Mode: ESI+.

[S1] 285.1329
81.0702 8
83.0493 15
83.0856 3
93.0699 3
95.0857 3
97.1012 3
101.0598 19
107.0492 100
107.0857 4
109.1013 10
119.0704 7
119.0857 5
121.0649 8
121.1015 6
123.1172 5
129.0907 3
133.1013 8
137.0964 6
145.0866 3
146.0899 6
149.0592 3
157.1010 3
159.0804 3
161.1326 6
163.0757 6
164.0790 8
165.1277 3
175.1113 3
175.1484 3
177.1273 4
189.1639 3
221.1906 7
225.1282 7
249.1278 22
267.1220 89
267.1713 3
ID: Tentative composition C14H21O6+. (p = 0.60). RT = 9.4 min.
Peak formulas, by exact mass: 81.0702 = C6H9+; 83.0493 = C5H7O+; 101.0598 = C5H9O2+; 107.0492 = C7H7O+; 109.1013 = C8H13+; 119.0704 = C5H11O3+; 119.0857 = C9H11+; 121.0649 = C8H9O+; 121.1015 = C9H13+; 123.1172 = C9H15+; 133.1013 = C10H13+; 137.0964 = C9H13O+; 161.1326 = C12H17+; 163.0757 = C10H11O2+; 267.1220 = C14H19O5+

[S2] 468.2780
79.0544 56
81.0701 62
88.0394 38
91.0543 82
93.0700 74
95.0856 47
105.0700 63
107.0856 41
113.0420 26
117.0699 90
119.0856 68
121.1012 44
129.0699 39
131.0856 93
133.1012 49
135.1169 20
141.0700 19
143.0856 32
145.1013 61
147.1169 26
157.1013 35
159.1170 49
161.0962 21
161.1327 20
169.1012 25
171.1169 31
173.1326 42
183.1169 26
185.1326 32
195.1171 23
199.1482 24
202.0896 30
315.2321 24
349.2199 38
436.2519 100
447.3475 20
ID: Likely formula C25H41NO5S ([M+H]+, ion C25H42NO5S+). (p = 0.93). RT = 9.4 min.
Peak formulas, by exact mass: 79.0544 = C6H7+; 81.0701 = C6H9+; 88.0394 = C3H6NO2+; 91.0543 = C7H7+; 93.0700 = C7H9+; 95.0856 = C7H11+; 105.0700 = C8H9+; 107.0856 = C8H11+; 113.0420 = C6H9S+; 117.0699 = C9H9+; 119.0856 = C9H11+; 121.1012 = C9H13+; 129.0699 = C10H9+; 131.0856 = C10H11+; 133.1012 = C10H13+; 135.1169 = C10H15+; 141.0700 = C11H9+; 143.0856 = C11H11+; 145.1013 = C11H13+; 147.1169 = C11H15+; 157.1013 = C12H13+; 159.1170 = C12H15+; 161.0962 = C11H13O+; 161.1327 = C12H17+; 169.1012 = C13H13+; 171.1169 = C13H15+; 173.1326 = C13H17+; 183.1169 = C14H15+; 185.1326 = C14H17+; 195.1171 = C15H15+; 199.1482 = C15H19+; 202.0896 = C9H16NO2S+; 315.2321 = C21H31O2+; 349.2199 = C21H33O2S+; 436.2519 = C24H38NO4S+

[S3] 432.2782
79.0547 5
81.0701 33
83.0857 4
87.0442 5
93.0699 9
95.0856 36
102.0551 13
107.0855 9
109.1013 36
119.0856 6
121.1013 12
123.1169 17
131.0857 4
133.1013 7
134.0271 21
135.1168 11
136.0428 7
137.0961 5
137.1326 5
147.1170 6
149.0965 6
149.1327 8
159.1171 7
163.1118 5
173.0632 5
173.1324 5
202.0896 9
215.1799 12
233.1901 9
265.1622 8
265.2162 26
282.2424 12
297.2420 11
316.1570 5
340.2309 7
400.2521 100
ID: Likely formula C22H41NO5S ([M+H]+, ion C22H42NO5S+). Likely class: Carboxylic acids and derivatives. (p = 0.98). RT = 9.5 min.
Peak formulas, by exact mass: 79.0547 = C6H7+; 81.0701 = C6H9+; 83.0857 = C6H11+; 87.0442 = C4H7O2+; 93.0699 = C7H9+; 95.0856 = C7H11+; 102.0551 = C4H8NO2+; 107.0855 = C8H11+; 109.1013 = C8H13+; 119.0856 = C9H11+; 121.1013 = C9H13+; 123.1169 = C9H15+; 131.0857 = C10H11+; 133.1013 = C10H13+; 134.0271 = C4H8NO2S+; 135.1168 = C10H15+; 136.0428 = C4H10NO2S+; 137.0961 = C9H13O+; 137.1326 = C10H17+; 147.1170 = C11H15+; 149.0965 = C10H13O+; 149.1327 = C11H17+; 159.1171 = C12H15+; 163.1118 = C11H15O+; 173.0632 = C8H13O2S+; 173.1324 = C13H17+; 202.0896 = C9H16NO2S+; 215.1799 = C16H23+; 233.1901 = C16H25O+; 265.2162 = C17H29O2+; 282.2424 = C17H32NO2+; 297.2420 = C18H33O3+; 316.1570 = C15H26NO4S+; 340.2309 = C19H34NO2S+; 400.2521 = C21H38NO4S+

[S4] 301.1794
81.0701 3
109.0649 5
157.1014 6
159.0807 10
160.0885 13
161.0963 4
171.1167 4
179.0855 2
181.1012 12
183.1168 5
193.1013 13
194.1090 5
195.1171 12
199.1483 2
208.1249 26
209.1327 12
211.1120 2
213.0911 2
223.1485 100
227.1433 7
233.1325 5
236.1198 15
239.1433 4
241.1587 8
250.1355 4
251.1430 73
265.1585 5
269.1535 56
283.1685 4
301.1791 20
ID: Ion formula C19H25O3+; adduct and structure open. (p = 1.00). RT = 9.5 min.
Peak formulas, by exact mass: 109.0649 = C7H9O+; 157.1014 = C12H13+; 159.0807 = C11H11O+; 160.0885 = C11H12O+•; 181.1012 = C14H13+; 183.1168 = C14H15+; 195.1171 = C15H15+; 208.1249 = C16H16+•; 209.1327 = C16H17+; 223.1485 = C17H19+; 227.1433 = C16H19O+; 233.1325 = C18H17+; 236.1198 = C17H16O+•; 241.1587 = C17H21O+; 251.1430 = C18H19O+; 265.1585 = C19H21O+; 269.1535 = C18H21O2+; 283.1685 = C19H23O2+; 301.1791 = C19H25O3+ precursor

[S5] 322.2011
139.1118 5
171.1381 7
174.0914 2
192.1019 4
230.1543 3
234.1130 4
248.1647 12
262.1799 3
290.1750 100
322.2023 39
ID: Ion formula C18H28NO4+; adduct and structure open. (p = 1.00). RT = 9.7 min.
Peak formulas, by exact mass: 139.1118 = C9H15O+; 171.1381 = C10H19O2+; 192.1019 = C11H14NO2+; 248.1647 = C15H22NO2+; 290.1750 = C17H24NO3+; 322.2023 = C18H28NO4+ precursor

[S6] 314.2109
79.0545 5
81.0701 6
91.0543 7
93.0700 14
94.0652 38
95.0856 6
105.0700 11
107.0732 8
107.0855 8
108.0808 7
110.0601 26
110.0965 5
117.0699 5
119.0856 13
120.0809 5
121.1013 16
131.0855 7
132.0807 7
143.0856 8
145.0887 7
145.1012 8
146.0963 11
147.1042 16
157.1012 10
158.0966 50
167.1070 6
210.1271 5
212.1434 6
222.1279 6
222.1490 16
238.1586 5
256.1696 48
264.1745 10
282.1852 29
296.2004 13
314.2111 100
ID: Tentative composition C20H28NO2+. This ion alone may not settle the call. (p = 0.78). RT = 9.7 min.
Peak formulas, by exact mass: 79.0545 = C6H7+; 81.0701 = C6H9+; 91.0543 = C7H7+; 93.0700 = C7H9+; 94.0652 = C6H8N+; 95.0856 = C7H11+; 105.0700 = C8H9+; 107.0732 = C7H9N+•; 107.0855 = C8H11+; 108.0808 = C7H10N+; 110.0601 = C6H8NO+; 110.0965 = C7H12N+; 117.0699 = C9H9+; 119.0856 = C9H11+; 120.0809 = C8H10N+; 121.1013 = C9H13+; 131.0855 = C10H11+; 132.0807 = C9H10N+; 143.0856 = C11H11+; 145.0887 = C10H11N+•; 145.1012 = C11H13+; 146.0963 = C10H12N+; 147.1042 = C10H13N+•; 157.1012 = C12H13+; 158.0966 = C11H12N+; 167.1070 = C10H15O2+; 210.1271 = C15H16N+; 212.1434 = C15H18N+; 222.1490 = C13H20NO2+; 238.1586 = C17H20N+; 256.1696 = C17H22NO+; 264.1745 = C19H22N+; 282.1852 = C19H24NO+; 296.2004 = C20H26NO+; 314.2111 = C20H28NO2+ precursor

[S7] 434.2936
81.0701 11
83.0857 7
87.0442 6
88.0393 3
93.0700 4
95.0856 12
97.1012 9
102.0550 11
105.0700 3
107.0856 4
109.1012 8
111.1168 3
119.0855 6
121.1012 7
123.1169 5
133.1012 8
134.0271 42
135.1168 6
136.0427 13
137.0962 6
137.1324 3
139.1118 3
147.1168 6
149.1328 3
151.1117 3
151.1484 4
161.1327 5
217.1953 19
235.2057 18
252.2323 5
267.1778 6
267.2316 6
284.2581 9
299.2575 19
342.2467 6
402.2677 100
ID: Likely formula C22H43NO5S ([M+H]+, ion C22H44NO5S+). Likely class: Carboxylic acids and derivatives. (p = 0.95). RT = 9.8 min.
Peak formulas, by exact mass: 81.0701 = C6H9+; 83.0857 = C6H11+; 87.0442 = C4H7O2+; 95.0856 = C7H11+; 97.1012 = C7H13+; 102.0550 = C4H8NO2+; 107.0856 = C8H11+; 109.1012 = C8H13+; 119.0855 = C9H11+; 121.1012 = C9H13+; 123.1169 = C9H15+; 133.1012 = C10H13+; 134.0271 = C4H8NO2S+; 135.1168 = C10H15+; 136.0427 = C4H10NO2S+; 137.0962 = C9H13O+; 147.1168 = C11H15+; 161.1327 = C12H17+; 217.1953 = C16H25+; 235.2057 = C16H27O+; 252.2323 = C16H30NO+; 267.2316 = C17H31O2+; 284.2581 = C17H34NO2+; 299.2575 = C18H35O3+; 342.2467 = C19H36NO2S+; 402.2677 = C21H40NO4S+

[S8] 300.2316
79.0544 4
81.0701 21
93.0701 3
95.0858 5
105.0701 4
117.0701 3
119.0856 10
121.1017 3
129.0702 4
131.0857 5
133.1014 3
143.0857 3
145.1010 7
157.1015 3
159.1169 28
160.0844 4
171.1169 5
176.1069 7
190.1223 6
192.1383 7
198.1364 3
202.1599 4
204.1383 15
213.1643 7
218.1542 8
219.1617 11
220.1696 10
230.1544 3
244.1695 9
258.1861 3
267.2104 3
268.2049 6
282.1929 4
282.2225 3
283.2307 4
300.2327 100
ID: Ion formula C20H30NO+; adduct and structure open. (p = 0.94). RT = 9.8 min.
Peak formulas, by exact mass: 79.0544 = C6H7+; 81.0701 = C6H9+; 93.0701 = C7H9+; 95.0858 = C7H11+; 105.0701 = C8H9+; 117.0701 = C9H9+; 119.0856 = C9H11+; 121.1017 = C9H13+; 129.0702 = C10H9+; 131.0857 = C10H11+; 133.1014 = C10H13+; 143.0857 = C11H11+; 145.1010 = C11H13+; 157.1015 = C12H13+; 159.1169 = C12H15+; 171.1169 = C13H15+; 176.1069 = C11H14NO+; 190.1223 = C12H16NO+; 192.1383 = C12H18NO+; 202.1599 = C14H20N+; 204.1383 = C13H18NO+; 213.1643 = C16H21+; 218.1542 = C14H20NO+; 219.1617 = C14H21NO+•; 220.1696 = C14H22NO+; 230.1544 = C15H20NO+; 244.1695 = C16H22NO+; 258.1861 = C17H24NO+; 282.2225 = C20H28N+; 283.2307 = C20H29N+•; 300.2327 = C20H30NO+ precursor

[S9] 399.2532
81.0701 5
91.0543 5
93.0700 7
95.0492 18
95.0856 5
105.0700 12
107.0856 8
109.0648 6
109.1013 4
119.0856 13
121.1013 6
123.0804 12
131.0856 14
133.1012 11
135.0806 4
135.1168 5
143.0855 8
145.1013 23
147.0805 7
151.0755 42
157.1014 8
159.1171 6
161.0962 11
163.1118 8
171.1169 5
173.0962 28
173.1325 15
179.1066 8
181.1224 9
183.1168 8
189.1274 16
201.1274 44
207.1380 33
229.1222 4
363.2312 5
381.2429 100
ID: Ion formula C25H35O4+; adduct and structure open. (p = 1.00). RT = 9.8 min.
Peak formulas, by exact mass: 81.0701 = C6H9+; 91.0543 = C7H7+; 93.0700 = C7H9+; 95.0492 = C6H7O+; 95.0856 = C7H11+; 105.0700 = C8H9+; 107.0856 = C8H11+; 109.0648 = C7H9O+; 119.0856 = C9H11+; 121.1013 = C9H13+; 123.0804 = C8H11O+; 131.0856 = C10H11+; 133.1012 = C10H13+; 135.0806 = C9H11O+; 135.1168 = C10H15+; 143.0855 = C11H11+; 145.1013 = C11H13+; 147.0805 = C10H11O+; 151.0755 = C9H11O2+; 157.1014 = C12H13+; 159.1171 = C12H15+; 161.0962 = C11H13O+; 163.1118 = C11H15O+; 171.1169 = C13H15+; 173.0962 = C12H13O+; 173.1325 = C13H17+; 179.1066 = C11H15O2+; 181.1224 = C11H17O2+; 183.1168 = C14H15+; 189.1274 = C13H17O+; 201.1274 = C14H17O+; 207.1380 = C13H19O2+; 229.1222 = C15H17O2+; 363.2312 = C25H31O2+; 381.2429 = C25H33O3+

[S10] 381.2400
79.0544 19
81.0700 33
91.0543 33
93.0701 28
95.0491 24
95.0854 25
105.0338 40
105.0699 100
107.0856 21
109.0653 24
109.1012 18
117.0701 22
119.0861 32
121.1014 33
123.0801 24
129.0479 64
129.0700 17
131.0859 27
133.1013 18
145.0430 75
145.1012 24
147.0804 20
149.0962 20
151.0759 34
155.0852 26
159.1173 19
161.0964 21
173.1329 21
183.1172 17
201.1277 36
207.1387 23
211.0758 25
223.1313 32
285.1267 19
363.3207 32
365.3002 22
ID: Ion formula C23H34NaO3+; adduct and structure open. This ion alone may not settle the call. (p = 0.92). RT = 9.8 min.
Peak formulas, by exact mass: 79.0544 = C6H7+; 81.0700 = C6H9+; 91.0543 = C7H7+; 93.0701 = C7H9+; 95.0491 = C6H7O+; 95.0854 = C7H11+; 105.0338 = C7H5O+; 105.0699 = C8H9+; 107.0856 = C8H11+; 109.0653 = C7H9O+; 109.1012 = C8H13+; 117.0701 = C9H9+; 119.0861 = C9H11+; 121.1014 = C9H13+; 123.0801 = C8H11O+; 129.0700 = C10H9+; 131.0859 = C10H11+; 133.1013 = C10H13+; 145.1012 = C11H13+; 147.0804 = C10H11O+; 149.0962 = C10H13O+; 151.0759 = C9H11O2+; 155.0852 = C12H11+; 159.1173 = C12H15+; 161.0964 = C11H13O+; 173.1329 = C13H17+; 183.1172 = C14H15+; 201.1277 = C14H17O+; 207.1387 = C13H19O2+; 223.1313 = C11H20NaO3+

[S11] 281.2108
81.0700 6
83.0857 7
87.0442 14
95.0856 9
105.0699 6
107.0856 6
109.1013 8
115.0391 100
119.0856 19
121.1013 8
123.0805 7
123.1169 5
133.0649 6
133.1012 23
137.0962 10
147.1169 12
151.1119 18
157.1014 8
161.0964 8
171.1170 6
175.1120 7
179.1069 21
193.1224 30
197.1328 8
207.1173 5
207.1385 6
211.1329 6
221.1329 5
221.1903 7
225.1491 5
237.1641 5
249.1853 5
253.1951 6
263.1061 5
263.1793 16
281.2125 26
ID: Ion formula C17H29O3+; adduct and structure open. (p = 0.96). RT = 9.9 min.
Peak formulas, by exact mass: 81.0700 = C6H9+; 83.0857 = C6H11+; 87.0442 = C4H7O2+; 95.0856 = C7H11+; 105.0699 = C8H9+; 107.0856 = C8H11+; 109.1013 = C8H13+; 115.0391 = C5H7O3+; 119.0856 = C9H11+; 121.1013 = C9H13+; 123.0805 = C8H11O+; 123.1169 = C9H15+; 133.0649 = C9H9O+; 133.1012 = C10H13+; 137.0962 = C9H13O+; 147.1169 = C11H15+; 151.1119 = C10H15O+; 179.1069 = C11H15O2+; 193.1224 = C12H17O2+; 197.1328 = C15H17+; 207.1385 = C13H19O2+; 211.1329 = C12H19O3+; 221.1903 = C15H25O+; 225.1491 = C13H21O3+; 249.1853 = C16H25O2+; 281.2125 = C17H29O3+ precursor

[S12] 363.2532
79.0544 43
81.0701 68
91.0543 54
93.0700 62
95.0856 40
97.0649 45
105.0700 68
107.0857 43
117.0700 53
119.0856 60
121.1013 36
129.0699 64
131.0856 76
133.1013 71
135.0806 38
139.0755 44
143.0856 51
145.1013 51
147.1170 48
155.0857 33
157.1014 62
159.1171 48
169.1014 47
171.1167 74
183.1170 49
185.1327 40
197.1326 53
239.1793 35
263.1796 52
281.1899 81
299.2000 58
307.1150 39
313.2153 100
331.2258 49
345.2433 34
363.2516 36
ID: Ion formula C22H35O4+; adduct and structure open. (p = 1.00). RT = 9.9 min.
Peak formulas, by exact mass: 79.0544 = C6H7+; 81.0701 = C6H9+; 91.0543 = C7H7+; 93.0700 = C7H9+; 95.0856 = C7H11+; 97.0649 = C6H9O+; 105.0700 = C8H9+; 107.0857 = C8H11+; 117.0700 = C9H9+; 119.0856 = C9H11+; 121.1013 = C9H13+; 129.0699 = C10H9+; 131.0856 = C10H11+; 133.1013 = C10H13+; 135.0806 = C9H11O+; 139.0755 = C8H11O2+; 143.0856 = C11H11+; 145.1013 = C11H13+; 147.1170 = C11H15+; 155.0857 = C12H11+; 157.1014 = C12H13+; 159.1171 = C12H15+; 169.1014 = C13H13+; 171.1167 = C13H15+; 183.1170 = C14H15+; 185.1327 = C14H17+; 197.1326 = C15H17+; 263.1796 = C20H23+; 281.1899 = C20H25O+; 299.2000 = C20H27O2+; 313.2153 = C21H29O2+; 331.2258 = C21H31O3+; 345.2433 = C22H33O3+; 363.2516 = C22H35O4+ precursor

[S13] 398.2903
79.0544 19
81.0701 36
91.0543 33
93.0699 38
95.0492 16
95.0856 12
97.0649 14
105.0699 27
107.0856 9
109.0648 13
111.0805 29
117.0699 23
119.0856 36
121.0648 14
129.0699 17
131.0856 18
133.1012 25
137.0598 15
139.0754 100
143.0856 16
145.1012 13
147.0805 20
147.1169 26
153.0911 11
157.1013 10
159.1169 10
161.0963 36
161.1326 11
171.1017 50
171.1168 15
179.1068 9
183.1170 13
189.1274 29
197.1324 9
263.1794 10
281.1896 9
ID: Ion formula C22H40NO5+; adduct and structure open. (p = 1.00). RT = 9.9 min.
Peak formulas, by exact mass: 79.0544 = C6H7+; 81.0701 = C6H9+; 91.0543 = C7H7+; 93.0699 = C7H9+; 95.0492 = C6H7O+; 95.0856 = C7H11+; 97.0649 = C6H9O+; 105.0699 = C8H9+; 107.0856 = C8H11+; 109.0648 = C7H9O+; 111.0805 = C7H11O+; 117.0699 = C9H9+; 119.0856 = C9H11+; 121.0648 = C8H9O+; 129.0699 = C10H9+; 131.0856 = C10H11+; 133.1012 = C10H13+; 137.0598 = C8H9O2+; 139.0754 = C8H11O2+; 143.0856 = C11H11+; 145.1012 = C11H13+; 147.0805 = C10H11O+; 147.1169 = C11H15+; 153.0911 = C9H13O2+; 157.1013 = C12H13+; 159.1169 = C12H15+; 161.0963 = C11H13O+; 161.1326 = C12H17+; 171.1017 = C9H15O3+; 171.1168 = C13H15+; 179.1068 = C11H15O2+; 183.1170 = C14H15+; 189.1274 = C13H17O+; 197.1324 = C15H17+; 281.1896 = C20H25O+

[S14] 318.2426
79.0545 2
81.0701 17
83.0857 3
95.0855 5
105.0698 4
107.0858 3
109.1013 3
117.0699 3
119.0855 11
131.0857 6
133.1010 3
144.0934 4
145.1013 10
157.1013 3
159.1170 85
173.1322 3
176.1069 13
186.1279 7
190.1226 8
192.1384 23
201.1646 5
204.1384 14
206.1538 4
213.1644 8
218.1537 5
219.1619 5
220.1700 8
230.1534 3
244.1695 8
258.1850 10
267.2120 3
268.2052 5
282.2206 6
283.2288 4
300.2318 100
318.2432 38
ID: Likely formula C20H31NO2 ([M+H]+, ion C20H32NO2+). (p = 0.98). RT = 10.0 min.
Peak formulas, by exact mass: 81.0701 = C6H9+; 95.0855 = C7H11+; 105.0698 = C8H9+; 119.0855 = C9H11+; 131.0857 = C10H11+; 145.1013 = C11H13+; 159.1170 = C12H15+; 176.1069 = C11H14NO+; 186.1279 = C13H16N+; 190.1226 = C12H16NO+; 192.1384 = C12H18NO+; 201.1646 = C15H21+; 204.1384 = C13H18NO+; 213.1644 = C16H21+; 218.1537 = C14H20NO+; 220.1700 = C14H22NO+; 244.1695 = C16H22NO+; 258.1850 = C17H24NO+; 268.2052 = C19H26N+; 282.2206 = C20H28N+; 300.2318 = C20H30NO+; 318.2432 = C20H32NO2+ precursor

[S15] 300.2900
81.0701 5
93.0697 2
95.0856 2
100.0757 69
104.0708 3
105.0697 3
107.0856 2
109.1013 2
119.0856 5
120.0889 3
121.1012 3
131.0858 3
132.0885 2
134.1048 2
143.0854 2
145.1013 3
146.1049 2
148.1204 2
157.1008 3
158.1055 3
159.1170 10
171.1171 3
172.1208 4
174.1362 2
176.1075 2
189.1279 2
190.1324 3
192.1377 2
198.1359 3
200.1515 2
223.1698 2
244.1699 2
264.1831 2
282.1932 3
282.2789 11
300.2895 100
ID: Likely formula C18H37NO2 ([M+H]+, ion C18H38NO2+). (p = 0.75). RT = 10.0 min.
Peak formulas, by exact mass: 81.0701 = C6H9+; 100.0757 = C5H10NO+; 105.0697 = C8H9+; 119.0856 = C9H11+; 282.2789 = C18H36NO+; 300.2895 = C18H38NO2+ precursor

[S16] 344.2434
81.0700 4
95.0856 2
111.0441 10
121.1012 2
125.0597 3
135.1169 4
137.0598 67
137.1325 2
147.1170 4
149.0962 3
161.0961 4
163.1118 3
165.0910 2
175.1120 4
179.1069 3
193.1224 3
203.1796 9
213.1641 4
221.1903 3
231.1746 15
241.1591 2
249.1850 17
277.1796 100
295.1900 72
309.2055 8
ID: Likely formula C18H30O5 ([M+NH4]+, ion C18H34NO5+). (p = 0.99). RT = 10.0 min.
Chance of each structure for C18H30O5 [M+NH4]+: 11-(2-methoxy-3,4-dimethyl-5-oxofuran-2-yl)undecanoic acid, COC1(CCCCCCCCCCC(=O)O)OC(=O)C(C)=C1C (0.21); COC(=O)CCCCCCCCCCC1(O)OC(=O)C(C)=C1C (0.05); methyl 13-oxo-13-(2-oxooxolan-3-yl)tridecanoate, COC(=O)CCCCCCCCCCCC(=O)C1CCOC1=O (0.04); other (0.70)
Peak formulas, by exact mass: 111.0441 = C6H7O2+; 137.0598 = C8H9O2+; 147.1170 = C11H15+; 161.0961 = C11H13O+; 175.1120 = C12H15O+; 203.1796 = C15H23+; 231.1746 = C16H23O+; 249.1850 = C16H25O2+; 277.1796 = C17H25O3+; 295.1900 = C17H27O4+; 309.2055 = C18H29O4+

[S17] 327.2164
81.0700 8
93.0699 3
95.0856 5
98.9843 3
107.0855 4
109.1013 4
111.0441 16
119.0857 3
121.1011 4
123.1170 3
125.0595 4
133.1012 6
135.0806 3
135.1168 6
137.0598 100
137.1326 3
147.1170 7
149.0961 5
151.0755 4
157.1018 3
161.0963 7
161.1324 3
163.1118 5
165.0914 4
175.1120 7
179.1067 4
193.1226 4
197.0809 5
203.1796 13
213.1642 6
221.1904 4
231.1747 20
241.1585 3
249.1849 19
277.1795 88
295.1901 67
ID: Ion formula C18H31O5+; adduct and structure open. (p = 0.98). RT = 10.0 min.
Peak formulas, by exact mass: 81.0700 = C6H9+; 95.0856 = C7H11+; 109.1013 = C8H13+; 111.0441 = C6H7O2+; 121.1011 = C9H13+; 133.1012 = C10H13+; 135.1168 = C10H15+; 137.0598 = C8H9O2+; 147.1170 = C11H15+; 149.0961 = C10H13O+; 161.0963 = C11H13O+; 163.1118 = C11H15O+; 165.0914 = C10H13O2+; 175.1120 = C12H15O+; 197.0809 = C10H13O4+; 203.1796 = C15H23+; 213.1642 = C16H21+; 221.1904 = C15H25O+; 231.1747 = C16H23O+; 249.1849 = C16H25O2+; 277.1795 = C17H25O3+; 295.1901 = C17H27O4+

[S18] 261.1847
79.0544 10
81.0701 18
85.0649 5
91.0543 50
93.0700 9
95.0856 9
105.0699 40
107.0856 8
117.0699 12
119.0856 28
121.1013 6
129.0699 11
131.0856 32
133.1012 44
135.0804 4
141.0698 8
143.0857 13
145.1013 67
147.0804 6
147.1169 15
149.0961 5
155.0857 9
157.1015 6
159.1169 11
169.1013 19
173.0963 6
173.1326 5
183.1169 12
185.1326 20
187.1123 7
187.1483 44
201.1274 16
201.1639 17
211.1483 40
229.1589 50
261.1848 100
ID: Ion formula C17H25O2+; adduct and structure open. (p = 1.00). RT = 10.1 min.
Peak formulas, by exact mass: 79.0544 = C6H7+; 81.0701 = C6H9+; 85.0649 = C5H9O+; 91.0543 = C7H7+; 93.0700 = C7H9+; 95.0856 = C7H11+; 105.0699 = C8H9+; 107.0856 = C8H11+; 117.0699 = C9H9+; 119.0856 = C9H11+; 121.1013 = C9H13+; 129.0699 = C10H9+; 131.0856 = C10H11+; 133.1012 = C10H13+; 135.0804 = C9H11O+; 141.0698 = C11H9+; 143.0857 = C11H11+; 145.1013 = C11H13+; 147.0804 = C10H11O+; 147.1169 = C11H15+; 149.0961 = C10H13O+; 157.1015 = C12H13+; 159.1169 = C12H15+; 173.0963 = C12H13O+; 173.1326 = C13H17+; 183.1169 = C14H15+; 185.1326 = C14H17+; 187.1123 = C13H15O+; 187.1483 = C14H19+; 201.1274 = C14H17O+; 201.1639 = C15H21+; 211.1483 = C16H19+; 229.1589 = C16H21O+; 261.1848 = C17H25O2+ precursor

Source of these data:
Sample origin: Pseudo-nitzschia delicatissima
Acquired on: Q-Exactive
Run details: extract: unfiltered; material: culture dissolved organic matter
Dataset: Pseudonitzschia Metabolomes
Keywords: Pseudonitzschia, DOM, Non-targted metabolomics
